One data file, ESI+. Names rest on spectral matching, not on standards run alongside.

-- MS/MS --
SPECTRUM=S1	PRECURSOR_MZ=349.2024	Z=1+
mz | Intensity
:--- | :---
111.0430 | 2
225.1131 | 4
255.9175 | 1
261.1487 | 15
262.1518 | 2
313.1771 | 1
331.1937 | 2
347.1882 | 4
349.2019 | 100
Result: Likely formula C18H30O5 ([M+Na]+, ion C18H30NaO5+). It comes off at 12.5 min.
Candidates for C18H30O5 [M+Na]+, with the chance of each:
  CCC(O)C1CC(C=CC=CCCCCCCCC(=O)O)OO1 0.09
  none of these 0.91
Fragment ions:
  111.0430: C4H8NaO2+
  331.1937: C18H28NaO4+ (H2O lost)
  349.2019: C18H30NaO5+ (precursor)

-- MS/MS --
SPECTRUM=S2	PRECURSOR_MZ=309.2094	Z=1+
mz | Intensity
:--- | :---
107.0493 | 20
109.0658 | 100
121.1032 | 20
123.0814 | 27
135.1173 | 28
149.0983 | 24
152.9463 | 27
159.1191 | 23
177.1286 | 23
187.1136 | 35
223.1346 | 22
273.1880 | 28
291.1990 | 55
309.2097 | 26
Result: The ion is C18H29O4+. It comes off at 12.6 min.
Fragment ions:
  107.0493: C7H7O+
  109.0658: C7H9O+
  121.1032: C9H13+
  123.0814: C8H11O+
  135.1173: C10H15+
  149.0983: C10H13O+
  159.1191: C12H15+
  177.1286: C12H17O+
  223.1346: C13H19O3+ (C5H10O lost)
  273.1880: C18H25O2+ (2 H2O lost)
  291.1990: C18H27O3+ (H2O lost)
  309.2097: C18H29O4+ (precursor)

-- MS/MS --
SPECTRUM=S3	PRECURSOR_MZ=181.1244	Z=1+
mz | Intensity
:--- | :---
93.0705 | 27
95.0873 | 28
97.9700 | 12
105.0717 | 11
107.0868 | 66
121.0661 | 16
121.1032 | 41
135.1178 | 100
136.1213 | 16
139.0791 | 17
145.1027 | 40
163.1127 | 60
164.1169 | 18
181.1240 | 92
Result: The ion is C11H17O2+. Likely class: Benzofurans. It comes off at 13.9 min.
Fragment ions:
  93.0705: C7H9+ (C4H8O2 lost)
  95.0873: C7H11+ (C4H6O2 lost)
  105.0717: C8H9+ (C3H8O2 lost)
  107.0868: C8H11+ (C3H6O2 lost)
  121.0661: C8H9O+ (C3H8O lost)
  121.1032: C9H13+ (C2H4O2 lost)
  135.1178: C10H15+ (CH2O2 lost)
  145.1027: C11H13+ (2 H2O lost)
  163.1127: C11H15O+ (H2O lost)
  181.1240: C11H17O2+ (precursor)

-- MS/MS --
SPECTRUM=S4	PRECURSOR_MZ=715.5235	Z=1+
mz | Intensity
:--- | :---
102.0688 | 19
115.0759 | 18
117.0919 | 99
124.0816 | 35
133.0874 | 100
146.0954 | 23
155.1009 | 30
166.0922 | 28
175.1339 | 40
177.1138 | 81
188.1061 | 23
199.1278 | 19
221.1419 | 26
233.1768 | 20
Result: Likely formula C36H74O13 ([M+H]+, ion C36H75O13+). It comes off at 18.0 min.
Fragment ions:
  115.0759: C6H11O2+
  117.0919: C6H13O2+

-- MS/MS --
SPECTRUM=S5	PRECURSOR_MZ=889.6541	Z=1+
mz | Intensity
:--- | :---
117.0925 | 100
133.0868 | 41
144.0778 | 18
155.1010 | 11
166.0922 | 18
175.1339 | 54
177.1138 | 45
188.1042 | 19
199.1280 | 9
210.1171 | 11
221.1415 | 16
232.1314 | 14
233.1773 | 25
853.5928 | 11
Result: Likely formula C45H92O16 ([M+H]+, ion C45H93O16+). Likely class: Organooxygen compounds. It comes off at 19.6 min.
Candidates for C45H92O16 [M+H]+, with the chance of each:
  CC(O)COC(C)COC(C)COC(C)COC(C)COC(C)COC(C)COC(C)COC(C)COC(C)COC(C)COC(C)COC(C)COC(C)COC(C)CO 0.36
  none of these 0.64
Fragment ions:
  117.0925: C6H13O2+

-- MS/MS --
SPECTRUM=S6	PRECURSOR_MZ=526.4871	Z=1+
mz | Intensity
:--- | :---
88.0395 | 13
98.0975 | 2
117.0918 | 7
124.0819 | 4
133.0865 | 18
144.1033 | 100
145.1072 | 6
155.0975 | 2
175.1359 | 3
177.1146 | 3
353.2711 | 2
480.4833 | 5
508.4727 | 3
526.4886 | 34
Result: Best ion formula, uncertain: C32H64NO4+. It comes off at 21.9 min.
Fragment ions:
  88.0395: C3H6NO2+
  117.0918: C6H13O2+
  144.1033: C7H14NO2+
  480.4833: C31H62NO2+ (CH2O2 lost)
  526.4886: C32H64NO4+ (precursor)

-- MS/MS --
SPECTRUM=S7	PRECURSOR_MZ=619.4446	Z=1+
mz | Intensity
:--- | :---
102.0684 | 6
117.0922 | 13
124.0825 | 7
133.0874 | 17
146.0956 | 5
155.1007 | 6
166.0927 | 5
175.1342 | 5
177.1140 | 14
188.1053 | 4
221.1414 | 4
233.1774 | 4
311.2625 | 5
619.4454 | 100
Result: Likely formula C31H64O10 ([M+Na]+, ion C31H64NaO10+). It comes off at 22.0 min.
Fragment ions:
  117.0922: C6H13O2+
  311.2625: C19H35O3+
  619.4454: C31H64NaO10+ (precursor)

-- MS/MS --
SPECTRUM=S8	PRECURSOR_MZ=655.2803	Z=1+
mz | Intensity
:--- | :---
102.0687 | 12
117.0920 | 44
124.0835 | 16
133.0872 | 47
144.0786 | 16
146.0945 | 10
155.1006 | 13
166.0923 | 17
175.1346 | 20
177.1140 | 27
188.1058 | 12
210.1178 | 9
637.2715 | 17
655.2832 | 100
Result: Ion C35H34F3N8O2+; neutral C35H33F3N8O2, RDBE 22; structure open. It comes off at 22.0 min.
Fragment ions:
  117.0920: C6H13O2+
  146.0945: C5H12N3O2+
  637.2715: C35H32F3N8O+ (H2O lost)
  655.2832: C35H34F3N8O2+ (precursor)

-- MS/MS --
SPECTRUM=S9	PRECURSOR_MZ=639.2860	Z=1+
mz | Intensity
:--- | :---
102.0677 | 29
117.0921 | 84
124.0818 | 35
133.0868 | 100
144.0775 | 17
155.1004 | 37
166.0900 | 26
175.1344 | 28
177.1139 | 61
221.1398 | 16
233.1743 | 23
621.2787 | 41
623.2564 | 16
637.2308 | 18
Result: Formula only (level 4): C35H41F2N2O5P, [M+H]+. It comes off at 22.2 min.
Fragment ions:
  117.0921: C6H13O2+
  621.2787: C35H40F2N2O4P+ (H2O lost)
  623.2564: C34H38F2N2O5P+ (CH4 lost)

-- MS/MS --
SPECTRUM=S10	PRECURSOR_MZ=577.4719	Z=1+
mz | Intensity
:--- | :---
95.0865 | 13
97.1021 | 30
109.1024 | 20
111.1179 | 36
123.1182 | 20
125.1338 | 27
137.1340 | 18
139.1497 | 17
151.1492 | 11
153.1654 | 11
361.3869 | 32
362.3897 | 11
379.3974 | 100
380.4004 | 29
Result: [M+H]+ of C32H64O8; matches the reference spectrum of CC(O)CCCCCCCCCCCCCCCCCCCCCC(O)CCOC1OC(CO)C(O)C(O)C1O. The spectrum does not place double bonds or branches. Class: Lipids and lipid-like molecules > Fatty Acyls. It comes off at 22.5 min.
Fragment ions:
  95.0865: C7H11+
  97.1021: C7H13+
  109.1024: C8H13+
  111.1179: C8H15+
  123.1182: C9H15+
  125.1338: C9H17+
  137.1340: C10H17+
  139.1497: C10H19+
  151.1492: C11H19+
  153.1654: C11H21+
  379.3974: C26H51O+

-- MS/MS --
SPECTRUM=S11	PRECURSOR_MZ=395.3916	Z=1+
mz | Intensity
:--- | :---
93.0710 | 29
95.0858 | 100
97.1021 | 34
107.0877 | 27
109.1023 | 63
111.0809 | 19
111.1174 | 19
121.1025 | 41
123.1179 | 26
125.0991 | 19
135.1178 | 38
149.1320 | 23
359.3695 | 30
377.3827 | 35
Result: The ion is C26H51O2+. It comes off at 23.3 min.
Fragment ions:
  93.0710: C7H9+
  95.0858: C7H11+
  97.1021: C7H13+
  107.0877: C8H11+
  109.1023: C8H13+
  111.0809: C7H11O+
  111.1174: C8H15+
  121.1025: C9H13+
  123.1179: C9H15+
  135.1178: C10H15+
  149.1320: C11H17+
  359.3695: C26H47+ (2 H2O lost)
  377.3827: C26H49O+ (H2O lost)

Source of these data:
Species: Nostoc calcicola
MS platform: impact
Fraction: BB5
Data set: Fractionation of strain 142 and 5
